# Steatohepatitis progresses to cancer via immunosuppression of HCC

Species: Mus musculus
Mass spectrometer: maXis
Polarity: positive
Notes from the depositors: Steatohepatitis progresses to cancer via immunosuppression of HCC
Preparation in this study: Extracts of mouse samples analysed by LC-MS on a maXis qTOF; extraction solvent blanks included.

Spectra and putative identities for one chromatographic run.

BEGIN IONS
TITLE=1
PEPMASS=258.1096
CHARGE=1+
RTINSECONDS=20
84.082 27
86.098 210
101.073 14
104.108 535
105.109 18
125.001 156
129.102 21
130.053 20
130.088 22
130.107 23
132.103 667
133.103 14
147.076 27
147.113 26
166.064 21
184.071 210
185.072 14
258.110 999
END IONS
The ion is C8H21NO6P+. Likely class: Glycerophospholipids. Another ion of the same compound would help confirm this.
Assigned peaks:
104.108 C5H14NO+
125.001 C2H6O4P+
132.103 C6H14NO2+
258.110 precursor

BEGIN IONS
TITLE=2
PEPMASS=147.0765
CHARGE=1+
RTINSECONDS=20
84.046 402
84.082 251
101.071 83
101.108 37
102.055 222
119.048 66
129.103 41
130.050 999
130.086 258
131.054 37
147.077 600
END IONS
The ion is C5H11N2O3+. Possibly formed in the source.
Assigned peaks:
101.071 C4H9N2O+ loss of CH2O2
102.055 C4H8NO2+ loss of CH3NO
130.050 C5H8NO3+ loss of NH3
147.077 precursor

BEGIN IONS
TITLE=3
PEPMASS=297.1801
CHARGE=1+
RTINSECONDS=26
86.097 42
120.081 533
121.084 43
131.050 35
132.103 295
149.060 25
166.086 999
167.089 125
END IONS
The ion is C15H25N2O4+. Likely class: Carboxylic acids and derivatives.
Assigned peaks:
86.097 C5H12N+
120.081 C8H10N+
166.086 C9H12NO2+

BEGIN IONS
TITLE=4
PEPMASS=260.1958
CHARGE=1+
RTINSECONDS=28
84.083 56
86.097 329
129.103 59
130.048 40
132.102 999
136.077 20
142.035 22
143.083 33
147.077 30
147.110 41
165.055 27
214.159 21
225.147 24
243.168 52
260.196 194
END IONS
C12H26N3O3+; most likely C12H25N3O3 as [M+H]+. No structure assigned. Likely class: Carboxylic acids and derivatives.
Assigned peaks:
86.097 C5H12N+
129.103 C6H13N2O+
132.102 C6H14NO2+
260.196 precursor

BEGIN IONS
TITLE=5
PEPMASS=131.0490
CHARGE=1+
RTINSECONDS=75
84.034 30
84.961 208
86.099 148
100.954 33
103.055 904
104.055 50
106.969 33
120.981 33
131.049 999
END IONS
The ion is C9H7O+.
Structure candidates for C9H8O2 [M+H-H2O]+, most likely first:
Cinnamic acid, O=C(O)C=Cc1ccccc1 0.30
something else 0.70
Assigned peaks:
103.055 C8H7+ loss of CO
131.049 precursor

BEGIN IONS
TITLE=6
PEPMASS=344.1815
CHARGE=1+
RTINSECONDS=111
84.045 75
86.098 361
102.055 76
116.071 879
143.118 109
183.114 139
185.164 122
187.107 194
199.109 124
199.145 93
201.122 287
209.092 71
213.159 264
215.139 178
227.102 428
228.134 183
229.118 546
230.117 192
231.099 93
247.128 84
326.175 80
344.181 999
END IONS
C15H26N3O6+; most likely C15H25N3O6 as [M+H]+. No structure assigned.
Assigned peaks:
84.045 C4H6NO+
102.055 C4H8NO2+
116.071 C5H10NO2+
143.118 C7H15N2O+
183.114 C9H15N2O2+
185.164 C10H21N2O+
199.109 C9H15N2O3+
199.145 C10H19N2O2+
209.092 C10H13N2O3+
215.139 C10H19N2O3+
227.102 C10H15N2O4+
228.134 C10H18N3O3+
229.118 C10H17N2O4+
344.181 precursor

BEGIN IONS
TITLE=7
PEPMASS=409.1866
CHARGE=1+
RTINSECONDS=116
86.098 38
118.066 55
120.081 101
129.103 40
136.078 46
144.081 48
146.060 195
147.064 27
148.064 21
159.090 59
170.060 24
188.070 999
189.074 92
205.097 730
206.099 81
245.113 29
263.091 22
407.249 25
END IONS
The ion is C22H25N4O4+. Likely class: Indoles and derivatives.
Assigned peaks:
118.066 C8H8N+
120.081 C8H10N+
144.081 C10H10N+
146.060 C9H8NO+
188.070 C11H10NO2+
205.097 C11H13N2O2+

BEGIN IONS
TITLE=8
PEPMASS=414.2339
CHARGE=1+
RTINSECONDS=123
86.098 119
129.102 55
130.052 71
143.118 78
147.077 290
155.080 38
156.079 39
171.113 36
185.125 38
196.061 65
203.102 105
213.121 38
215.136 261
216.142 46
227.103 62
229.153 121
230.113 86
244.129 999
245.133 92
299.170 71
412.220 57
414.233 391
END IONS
C18H32N5O6+; most likely C18H31N5O6 as [M+H]+. No structure assigned. Likely class: Polypeptides.
Assigned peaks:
129.102 C6H13N2O+
143.118 C7H15N2O+
147.077 C5H11N2O3+
196.061 C9H10NO4+
203.102 C8H15N2O4+
227.103 C10H15N2O4+
230.113 C9H16N3O4+
244.129 C10H18N3O4+
414.233 precursor

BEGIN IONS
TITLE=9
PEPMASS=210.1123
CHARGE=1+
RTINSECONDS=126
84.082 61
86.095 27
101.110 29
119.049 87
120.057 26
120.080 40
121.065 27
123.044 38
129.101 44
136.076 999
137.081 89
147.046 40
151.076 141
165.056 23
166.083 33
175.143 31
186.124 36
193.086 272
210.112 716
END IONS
C11H15NO3, [M+H]+: Tyrosine ethyl ester or an isomer (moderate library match). CCOC(=O)C(N)Cc1ccc(O)cc1. Class: Carboxylic acids and derivatives.
Assigned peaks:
119.049 C8H7O+ loss of C3H9NO2
121.065 C8H9O+ loss of C3H7NO2
123.044 C7H7O2+ loss of C4H9NO
136.076 C8H10NO+ loss of C3H6O2
151.076 C9H11O2+ loss of C2H5NO
193.086 C11H13O3+ loss of NH3
210.112 precursor

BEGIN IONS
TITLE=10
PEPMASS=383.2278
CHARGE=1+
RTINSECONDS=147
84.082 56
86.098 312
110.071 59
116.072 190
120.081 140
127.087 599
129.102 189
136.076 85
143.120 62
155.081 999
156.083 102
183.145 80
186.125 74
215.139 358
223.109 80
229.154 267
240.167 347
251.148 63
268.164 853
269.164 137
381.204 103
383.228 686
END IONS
C18H31N4O5+; most likely C18H30N4O5 as [M+H]+. No structure assigned. Likely class: Polypeptides.
Structure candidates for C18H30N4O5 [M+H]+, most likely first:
CCC(C)C(NC(=O)C1CCCN1C(=O)CN)C(=O)N1CCCC1C(=O)O 0.21
CC(C)CC(NC(=O)C1CCCN1C(=O)CN)C(=O)N1CCCC1C(=O)O (in silico) 0.08
something else 0.71
Assigned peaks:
110.071 C5H8N3+
120.081 C8H10N+
127.087 C6H11N2O+
129.102 C6H13N2O+
136.076 C8H10NO+
155.081 C7H11N2O2+
215.139 C10H19N2O3+
223.109 C11H15N2O3+
229.154 C11H21N2O3+
269.164 C17H21N2O+
383.228 precursor

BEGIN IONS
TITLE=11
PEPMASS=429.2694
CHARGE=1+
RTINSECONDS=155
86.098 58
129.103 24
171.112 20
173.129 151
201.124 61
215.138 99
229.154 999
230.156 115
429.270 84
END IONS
C20H37N4O6+; most likely C20H36N4O6 as [M+H]+. No structure assigned.
Structure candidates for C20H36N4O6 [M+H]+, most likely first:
CCC(C)C(NC(=O)C1CCCN1C(=O)C(NC(=O)C(N)C(C)O)C(C)C)C(=O)O (in silico) 0.07
CC(C)CC(NC(=O)C1CCCN1C(=O)C(NC(=O)C(N)C(C)O)C(C)C)C(=O)O (in silico) 0.06
something else 0.87
Assigned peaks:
86.098 C5H12N+
173.129 C8H17N2O2+
201.124 C9H17N2O3+
215.138 C10H19N2O3+
229.154 C11H21N2O3+
429.270 precursor

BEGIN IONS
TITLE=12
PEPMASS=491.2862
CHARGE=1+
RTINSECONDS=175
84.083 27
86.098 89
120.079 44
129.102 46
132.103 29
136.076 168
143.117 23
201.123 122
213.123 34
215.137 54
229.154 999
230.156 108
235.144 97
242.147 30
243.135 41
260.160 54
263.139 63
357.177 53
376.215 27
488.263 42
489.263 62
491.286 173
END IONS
C25H39N4O6+; most likely C25H38N4O6 as [M+H]+. No structure assigned. Likely class: Carboxylic acids and derivatives.
Structure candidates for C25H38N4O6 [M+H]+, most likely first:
tyrosyl-l-valyl-l-prolyl-l-leucine, CC(C)CC(NC(=O)C1CCCN1C(=O)C(NC(=O)C(N)Cc1ccc(O)cc1)C(C)C)C(=O)O 0.46
CCC(C)C(NC(=O)C1CCCN1C(=O)C(NC(=O)C(N)Cc1ccc(O)cc1)C(C)C)C(=O)O (in silico) 0.09
something else 0.45
Assigned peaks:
129.102 C6H13N2O+
136.076 C8H10NO+
201.123 C9H17N2O3+
229.154 C11H21N2O3+
235.144 C13H19N2O2+
243.135 C11H19N2O4+
260.160 C11H22N3O4+
263.139 C14H19N2O3+
357.177 C15H25N4O6+
491.286 precursor

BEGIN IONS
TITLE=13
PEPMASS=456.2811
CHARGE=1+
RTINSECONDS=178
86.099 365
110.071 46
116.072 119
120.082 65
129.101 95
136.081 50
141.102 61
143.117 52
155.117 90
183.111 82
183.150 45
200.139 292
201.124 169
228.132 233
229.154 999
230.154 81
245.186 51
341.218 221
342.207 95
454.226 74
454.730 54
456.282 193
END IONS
C21H38N5O6+; most likely C21H37N5O6 as [M+H]+. No structure assigned.
Assigned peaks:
110.071 C5H8N3+
141.102 C7H13N2O+
143.117 C7H15N2O+
183.150 C10H19N2O+
200.139 C9H18N3O2+
201.124 C9H17N2O3+
245.186 C12H25N2O3+
341.218 C16H29N4O4+
456.282 precursor

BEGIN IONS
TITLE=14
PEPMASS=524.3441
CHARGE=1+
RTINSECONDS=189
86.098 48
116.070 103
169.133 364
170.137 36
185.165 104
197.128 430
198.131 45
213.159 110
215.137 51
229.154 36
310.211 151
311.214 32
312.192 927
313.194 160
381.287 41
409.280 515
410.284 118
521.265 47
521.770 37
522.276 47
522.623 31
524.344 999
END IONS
C26H46N5O6+; most likely C26H45N5O6 as [M+H]+. No structure assigned. Likely class: Polypeptides.
Structure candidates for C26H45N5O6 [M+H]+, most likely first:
CC(C)CC(NC(=O)C(N)C(C)C)C(=O)N1CCCC1C(=O)NC(C(=O)N1CCCC1C(=O)O)C(C)C 0.45
CCC(C)C(NC(=O)C(N)C(C)C)C(=O)N1CCCC1C(=O)NC(C(=O)N1CCCC1C(=O)O)C(C)C (in silico) 0.05
something else 0.50
Assigned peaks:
116.070 C5H10NO2+
169.133 C9H17N2O+
185.165 C10H21N2O+
197.128 C10H17N2O2+
312.192 C15H26N3O4+
381.287 C20H37N4O3+
409.280 C21H37N4O4+
524.344 precursor

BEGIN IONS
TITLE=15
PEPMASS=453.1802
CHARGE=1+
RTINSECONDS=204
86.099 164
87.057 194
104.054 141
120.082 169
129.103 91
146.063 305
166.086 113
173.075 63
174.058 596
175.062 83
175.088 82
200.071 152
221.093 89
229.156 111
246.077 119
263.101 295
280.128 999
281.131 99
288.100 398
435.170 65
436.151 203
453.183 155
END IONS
C20H29N4O6S+; most likely C20H28N4O6S as [M+H]+. No structure assigned. Likely class: Polypeptides.
Structure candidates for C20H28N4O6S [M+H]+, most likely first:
CSCCC(NC(C)=O)C(=O)NC(CC(N)=O)C(=O)NC(Cc1ccccc1)C(=O)O (in silico) 0.22
something else 0.78
Assigned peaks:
104.054 C4H10NS+
120.082 C8H10N+
129.103 C6H13N2O+
146.063 C6H12NOS+
166.086 C9H12NO2+
173.075 C7H13N2OS+
174.058 C7H12NO2S+
175.088 C10H11N2O+
221.093 C11H13N2O3+
229.156 C11H21N2O3+
246.077 C13H12NO4+
435.170 C20H27N4O5S+ loss of H2O
453.183 precursor

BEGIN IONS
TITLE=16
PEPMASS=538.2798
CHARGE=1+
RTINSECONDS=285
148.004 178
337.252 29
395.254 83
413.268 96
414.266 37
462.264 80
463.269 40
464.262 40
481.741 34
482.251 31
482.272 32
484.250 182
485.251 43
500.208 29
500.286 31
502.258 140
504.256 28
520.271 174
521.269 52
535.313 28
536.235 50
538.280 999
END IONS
[M+Na]+ of C26H45NO7S. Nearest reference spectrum Taurocholic acid, CC(CCC(=O)NCCS(=O)(=O)O)C1CCC2C3C(O)CC4CC(O)CCC4(C)C3CC(O)C12C; the fit is partial, so an isomer is as likely. (Lipids and lipid-like molecules > Steroids and steroid derivatives).
Assigned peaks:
413.268 C24H38NaO4+
462.264 C24H41NNaO4S+ loss of C2H4O3
464.262 C23H39NNaO7+ loss of C3H6S
520.271 C26H43NNaO6S+ loss of H2O
538.280 precursor

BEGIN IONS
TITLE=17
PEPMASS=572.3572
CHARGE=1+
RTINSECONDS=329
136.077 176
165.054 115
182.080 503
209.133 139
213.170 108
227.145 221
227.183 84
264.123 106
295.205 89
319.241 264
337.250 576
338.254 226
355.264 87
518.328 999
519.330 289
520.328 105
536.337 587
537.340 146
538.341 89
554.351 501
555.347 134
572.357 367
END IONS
Tyr-CA, CC(CCC(=O)NC(Cc1ccc(O)cc1)C(=O)O)C1CCC2C3C(O)CC4CC(O)CCC4(C)C3CC(O)C12C or a close isomer (C33H49NO7, [M+H]+). Likely class: Steroids and steroid derivatives.
Structure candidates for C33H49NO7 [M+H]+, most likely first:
Tyr-CA, CC(CCC(=O)NC(Cc1ccc(O)cc1)C(=O)O)C1CCC2C3C(O)CC4CC(O)CCC4(C)C3CC(O)C12C 0.19
something else 0.81
Assigned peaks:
136.077 C8H10NO+
165.054 C9H9O3+
209.133 C16H17+
264.123 C14H18NO4+
319.241 C24H31+
355.264 C24H35O2+
518.328 C33H44NO4+ loss of 3 H2O
520.328 C29H46NO7+ loss of C4H4
536.337 C33H46NO5+ loss of 2 H2O
554.351 C33H48NO6+ loss of H2O
572.357 precursor

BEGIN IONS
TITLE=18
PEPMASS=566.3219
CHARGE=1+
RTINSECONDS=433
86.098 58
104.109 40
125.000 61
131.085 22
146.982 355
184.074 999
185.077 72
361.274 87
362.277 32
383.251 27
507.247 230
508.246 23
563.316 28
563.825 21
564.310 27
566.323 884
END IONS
The ion is C28H50NNaO7P+. Likely class: Glycerophospholipids.
Assigned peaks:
146.982 C2H5NaO4P+
361.274 C23H37O3+
507.247 C25H41NaO7P+ loss of C3H9N
566.323 precursor

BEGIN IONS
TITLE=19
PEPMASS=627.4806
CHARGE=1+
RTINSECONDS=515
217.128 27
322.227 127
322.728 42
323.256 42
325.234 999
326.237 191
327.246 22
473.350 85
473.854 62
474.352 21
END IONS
The ion is C34H68NaO8+. Likely class: Glycerolipids.
Assigned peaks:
323.256 C18H36NaO3+
325.234 C17H34NaO4+
473.350 C26H49O7+

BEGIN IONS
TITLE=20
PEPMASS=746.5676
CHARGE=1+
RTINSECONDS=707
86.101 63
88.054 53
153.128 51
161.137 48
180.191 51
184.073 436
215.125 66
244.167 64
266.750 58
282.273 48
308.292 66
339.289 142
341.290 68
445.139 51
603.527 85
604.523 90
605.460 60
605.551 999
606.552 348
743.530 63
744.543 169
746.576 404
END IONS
The ion is C41H81NO8P+. Likely class: Glycerophospholipids.
Assigned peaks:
153.128 C10H17O+
184.073 C5H15NO4P+
339.289 C21H39O3+
605.551 C39H73O4+
746.576 precursor
